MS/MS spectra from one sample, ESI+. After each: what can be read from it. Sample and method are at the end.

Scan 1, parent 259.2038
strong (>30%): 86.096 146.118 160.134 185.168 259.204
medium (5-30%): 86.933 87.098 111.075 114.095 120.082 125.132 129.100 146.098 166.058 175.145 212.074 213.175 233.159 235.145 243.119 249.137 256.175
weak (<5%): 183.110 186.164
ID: C13H27N2O3+; most likely C13H26N2O3 as [M+H]+. No structure assigned. Likely class: Carboxylic acids and derivatives. Confidence 0.93. Observed at 3.2 min.
Fragment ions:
- 259.204: precursor
- 185.168: C10H21N2O+ (C3H6O2 lost)
- 175.145: C8H19N2O2+ (C5H8O lost)
- 160.134: C8H18NO2+ (C5H9NO lost)
- 146.118: C7H16NO2+
- 146.098: C10H12N+
- 125.132: C9H17+
- 120.082: C8H10N+
- 86.096: C5H12N+

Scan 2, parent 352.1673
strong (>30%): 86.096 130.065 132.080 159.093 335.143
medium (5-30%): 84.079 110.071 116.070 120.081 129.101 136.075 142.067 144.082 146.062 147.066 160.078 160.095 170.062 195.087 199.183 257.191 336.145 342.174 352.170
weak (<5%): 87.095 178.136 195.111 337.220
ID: Tentative: Trp-Phe (C20H21N3O3, [M+H]+), NC(Cc1c[nH]c2ccccc12)C(=O)NC(Cc1ccccc1)C(=O)O, or a close isomer. (Carboxylic acids and derivatives). Observed at 3.3 min.
Fragment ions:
- 352.170: precursor
- 335.143: C20H19N2O3+ (NH3 lost)
- 170.062: C11H8NO+
- 159.093: C10H11N2+
- 146.062: C9H8NO+
- 144.082: C10H10N+
- 142.067: C10H8N+
- 136.075: C8H10NO+
- 132.080: C9H10N+
- 130.065: C9H8N+
- 120.081: C8H10N+

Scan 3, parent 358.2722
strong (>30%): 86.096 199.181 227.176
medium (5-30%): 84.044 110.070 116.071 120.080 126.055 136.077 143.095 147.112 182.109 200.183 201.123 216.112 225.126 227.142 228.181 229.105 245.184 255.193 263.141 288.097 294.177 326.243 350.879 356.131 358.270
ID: C18H36N3O4+; most likely C18H35N3O4 as [M+H]+. No structure assigned. Confidence 0.92. Observed at 3.4 min.
Fragment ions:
- 358.270: precursor
- 326.243: C17H32N3O3+ (CH4O lost)
- 245.184: C12H25N2O3+
- 227.176: C12H23N2O2+
- 227.142: C11H19N2O3+
- 201.123: C9H17N2O3+
- 199.181: C11H23N2O+
- 147.112: C6H15N2O2+
- 136.077: C8H10NO+
- 126.055: C6H8NO2+
- 120.080: C8H10N+
- 116.071: C5H10NO2+
- 110.070: C5H8N3+
- 86.096: C5H12N+
- 84.044: C4H6NO+
Possible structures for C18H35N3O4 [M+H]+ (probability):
- 0.14 Leu-leu-leu, CC(C)CC(N)C(=O)NC(CC(C)C)C(=O)NC(CC(C)C)C(=O)O
- 0.04 Ile-Ile-Ile, CCC(C)C(N)C(=O)NC(C(=O)NC(C(=O)O)C(C)CC)C(C)CC
- 0.03 Ile-Leu-Leu, CCC(C)C(N)C(=O)NC(CC(C)C)C(=O)NC(CC(C)C)C(=O)O
- 0.03 Leu-Ile-Leu, CCC(C)C(NC(=O)C(N)CC(C)C)C(=O)NC(CC(C)C)C(=O)O
- 0.76 not listed

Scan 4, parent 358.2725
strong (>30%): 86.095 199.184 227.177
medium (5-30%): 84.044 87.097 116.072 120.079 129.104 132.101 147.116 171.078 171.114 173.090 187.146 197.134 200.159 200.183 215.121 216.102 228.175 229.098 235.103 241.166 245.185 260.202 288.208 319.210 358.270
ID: C18H36N3O4+; most likely C18H35N3O4 as [M+H]+. No structure assigned. Confidence 0.94. Observed at 3.4 min.
Fragment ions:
- 358.270: precursor
- 288.208: C17H26N3O+ (CH10O3 lost)
- 260.202: C17H26NO+ (CH10N2O3 lost)
- 245.185: C12H25N2O3+
- 228.175: C16H22N+
- 227.177: C12H23N2O2+
- 197.134: C15H17+
- 187.146: C9H19N2O2+
- 171.114: C8H15N2O2+
- 171.078: C7H11N2O3+
- 147.116: C11H15+
- 132.101: C6H14NO2+
- 129.104: C6H13N2O+
- 116.072: C5H10NO2+
- 86.095: C5H12N+
- 84.044: C4H6NO+

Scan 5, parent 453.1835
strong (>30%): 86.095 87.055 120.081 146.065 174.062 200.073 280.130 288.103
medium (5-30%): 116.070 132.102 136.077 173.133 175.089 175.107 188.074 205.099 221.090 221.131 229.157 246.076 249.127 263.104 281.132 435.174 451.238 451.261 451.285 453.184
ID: C20H29N4O6S+; most likely C20H28N4O6S as [M+H]+. No structure assigned. Confidence 0.94. Observed at 3.4 min.
Fragment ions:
- 453.184: precursor
- 435.174: C20H27N4O5S+ (H2O lost)
- 263.104: C13H15N2O4+
- 221.090: C6H13N4O5+
- 188.074: C8H14NO2S+
- 175.107: C7H15N2O3+
- 173.133: C13H17+
- 146.065: C6H12NOS+
- 136.077: C8H10NO+
- 132.102: C6H14NO2+
- 120.081: C8H10N+
- 87.055: C3H7N2O+
- 86.095: C5H12N+
Possible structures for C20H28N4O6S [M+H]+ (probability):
- 0.22 CSCCC(NC(C)=O)C(=O)NC(CC(N)=O)C(=O)NC(Cc1ccccc1)C(=O)O (in silico)
- 0.78 not listed

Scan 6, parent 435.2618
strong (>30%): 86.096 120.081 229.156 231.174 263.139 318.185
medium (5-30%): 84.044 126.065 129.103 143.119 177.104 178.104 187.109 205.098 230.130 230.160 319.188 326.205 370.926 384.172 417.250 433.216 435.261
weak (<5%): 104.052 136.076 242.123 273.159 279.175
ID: C22H35N4O5+; most likely C22H34N4O5 as [M+H]+. No structure assigned. Confidence 0.94. Observed at 3.5 min.
Fragment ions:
- 435.261: precursor
- 417.250: C22H33N4O4+ (H2O lost)
- 326.205: C16H28N3O4+
- 279.175: C20H23O+
- 263.139: C14H19N2O3+
- 230.130: C13H16N3O+
- 229.156: C11H21N2O3+
- 205.098: C11H13N2O2+
- 187.109: C8H15N2O3+
- 177.104: C10H13N2O+
- 143.119: C7H15N2O+
- 136.076: C8H10NO+
- 129.103: C6H13N2O+
- 120.081: C8H10N+
- 86.096: C5H12N+
- 84.044: C4H6NO+
Possible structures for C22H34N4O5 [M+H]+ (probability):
- 0.07 CC(C)CC(NC(=O)C(Cc1ccccc1)NC(=O)CN)C(=O)NC(C(=O)O)C(C)C (in silico)
- 0.03 CC(C)CC(NC(=O)CNC(=O)C(N)Cc1ccccc1)C(=O)NC(C(=O)O)C(C)C (in silico)
- 0.90 not listed

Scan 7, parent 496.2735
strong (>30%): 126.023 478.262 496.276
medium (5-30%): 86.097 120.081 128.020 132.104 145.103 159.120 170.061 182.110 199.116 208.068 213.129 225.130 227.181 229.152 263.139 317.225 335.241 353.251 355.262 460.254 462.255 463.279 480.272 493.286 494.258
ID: The ion is C26H42NO6S+. Likely class: Steroids and steroid derivatives. Confidence 0.94. Observed at 3.7 min.
Fragment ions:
- 496.276: precursor
- 478.262: C26H40NO5S+ (H2O lost)
- 460.254: C26H38NO4S+ (2 H2O lost)
- 355.262: C24H35O2+
- 317.225: C24H29+
- 227.181: C17H23+
- 213.129: C15H17O+
- 199.116: C11H19OS+
- 170.061: C11H8NO+
- 159.120: C9H19S+
- 145.103: C11H13+
- 132.104: C6H14NO2+
- 128.020: CH6NO6+
- 126.023: C2H8NO3S+
- 120.081: C8H10N+
- 86.097: C5H12N+

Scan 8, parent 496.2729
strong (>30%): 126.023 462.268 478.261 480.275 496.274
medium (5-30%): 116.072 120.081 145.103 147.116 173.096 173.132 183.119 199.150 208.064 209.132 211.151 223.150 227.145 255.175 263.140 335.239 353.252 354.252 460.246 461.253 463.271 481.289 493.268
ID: The ion is C26H42NO6S+. Likely class: Steroids and steroid derivatives. Confidence 0.95. Observed at 3.8 min.
Fragment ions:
- 496.274: precursor
- 478.261: C26H40NO5S+ (H2O lost)
- 255.175: C18H23O+
- 209.132: C16H17+
- 208.064: C7H14NO4S+
- 173.132: C13H17+
- 173.096: C12H13O+
- 147.116: C11H15+
- 145.103: C11H13+
- 126.023: C2H8NO3S+
- 120.081: C8H10N+
- 116.072: C5H10NO2+

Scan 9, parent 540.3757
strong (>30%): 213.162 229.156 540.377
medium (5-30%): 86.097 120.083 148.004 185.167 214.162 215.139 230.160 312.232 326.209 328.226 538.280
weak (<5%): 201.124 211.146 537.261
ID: C27H50N5O6+; most likely C27H49N5O6 as [M+H]+. No structure assigned. Confidence 0.91. Observed at 3.8 min.
Fragment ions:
- 540.377: precursor
- 328.226: C16H30N3O4+
- 326.209: C16H28N3O4+
- 312.232: C16H30N3O3+
- 229.156: C11H21N2O3+
- 215.139: C10H19N2O3+
- 214.162: C15H20N+
- 201.124: C9H17N2O3+
- 185.167: C10H21N2O+
- 120.083: C8H10N+
- 86.097: C5H12N+

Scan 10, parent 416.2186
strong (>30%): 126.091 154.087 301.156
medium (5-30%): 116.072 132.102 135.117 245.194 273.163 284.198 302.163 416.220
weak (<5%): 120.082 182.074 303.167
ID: C22H30N3O5+; most likely C22H29N3O5 as [M+H]+. No structure assigned. Confidence 0.92. Observed at 3.8 min.
Fragment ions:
- 416.220: precursor
- 301.156: C17H21N2O3+
- 284.198: C14H26N3O3+
- 154.087: C8H12NO2+
- 135.117: C10H15+
- 132.102: C6H14NO2+
- 126.091: C7H12NO+
- 120.082: C8H10N+
- 116.072: C5H10NO2+

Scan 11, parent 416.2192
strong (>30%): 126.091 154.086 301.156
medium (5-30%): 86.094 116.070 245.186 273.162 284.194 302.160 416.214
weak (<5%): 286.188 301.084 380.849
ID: C22H30N3O5+; most likely C22H29N3O5 as [M+H]+. No structure assigned. Confidence 0.94. Observed at 3.8 min.
Fragment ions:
- 301.156: C17H21N2O3+
- 301.084: C15H13N2O5+
- 245.186: C12H25N2O3+
- 154.086: C8H12NO2+
- 126.091: C7H12NO+
- 116.070: C5H10NO2+

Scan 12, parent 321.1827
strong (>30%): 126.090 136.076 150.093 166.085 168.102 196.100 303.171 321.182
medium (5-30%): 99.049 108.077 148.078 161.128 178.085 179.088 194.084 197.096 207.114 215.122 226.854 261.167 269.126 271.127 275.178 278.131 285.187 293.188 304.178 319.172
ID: C17H25N2O4+; most likely C17H24N2O4 as [M+H]+. No structure assigned. Confidence 0.91. Observed at 3.9 min.
Fragment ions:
- 321.182: precursor
- 303.171: C17H23N2O3+ (H2O lost)
- 293.188: C16H25N2O3+ (CO lost)
- 275.178: C16H23N2O2+ (CH2O2 lost)
- 207.114: C11H15N2O2+
- 197.096: C14H13O+
- 196.100: C10H14NO3+
- 179.088: C14H11+
- 178.085: C10H12NO2+
- 168.102: C9H14NO2+
- 161.128: C7H17N2O2+
- 150.093: C9H12NO+
- 136.076: C8H10NO+

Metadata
Organism: Mus musculus
Instrument: maXis
Time: 11 months
Strain: C57Bl/6
Treatment: high-fat diet
Method: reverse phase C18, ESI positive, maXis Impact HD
Material: feces
Antibiotics: none
Health: SI, NASH, obese
Extract: ethanol-water (9:1)
Dataset: Steatohepatitis progresses to cancer via immunosuppression of HCC directed CD8+ T cells
